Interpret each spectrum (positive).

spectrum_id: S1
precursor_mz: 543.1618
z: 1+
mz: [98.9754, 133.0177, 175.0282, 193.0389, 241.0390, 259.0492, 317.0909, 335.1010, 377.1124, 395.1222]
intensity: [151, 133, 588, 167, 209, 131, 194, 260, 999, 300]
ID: Not annotated. RT = 0.4 min

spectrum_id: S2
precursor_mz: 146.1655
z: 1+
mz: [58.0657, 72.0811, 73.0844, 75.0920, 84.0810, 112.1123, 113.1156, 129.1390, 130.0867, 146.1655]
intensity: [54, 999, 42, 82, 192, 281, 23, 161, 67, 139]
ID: C7H19N3, seen as [M+H]+. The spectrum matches spermidine, NCCCCNCCCN (MSI level 2). RT = 0.2 min.
Annotated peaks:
  58.0657: C3H8N+
  72.0811: C4H10N+
  75.0920: C3H11N2+
  129.1390: C7H17N2+
  146.1655: C7H20N3+ precursor

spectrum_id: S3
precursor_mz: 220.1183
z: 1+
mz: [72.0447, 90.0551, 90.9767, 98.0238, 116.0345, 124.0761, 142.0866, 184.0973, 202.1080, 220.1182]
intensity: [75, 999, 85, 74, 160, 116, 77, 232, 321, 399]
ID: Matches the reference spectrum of pantothenic acid. Formula C9H17NO5, ion [M+H]+, structure CC(C)(CO)C(O)C(=O)NCCC(=O)O. RT = 0.6 min.
Annotated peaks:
  72.0447: C3H6NO+
  90.0551: C3H8NO2+
  98.0238: C4H4NO2+
  116.0345: C4H6NO3+
  124.0761: C7H10NO+
  142.0866: C7H12NO2+
  184.0973: C9H14NO3+
  202.1080: C9H16NO4+
  220.1182: C9H18NO5+ precursor

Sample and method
Sample origin: Homo sapiens
Acquired on: Q Exactive
Preparation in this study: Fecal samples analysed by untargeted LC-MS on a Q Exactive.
Clinical group: inflammatory bowel disease
Material: feces
Dataset: IBD Stool Samples Metabolomics
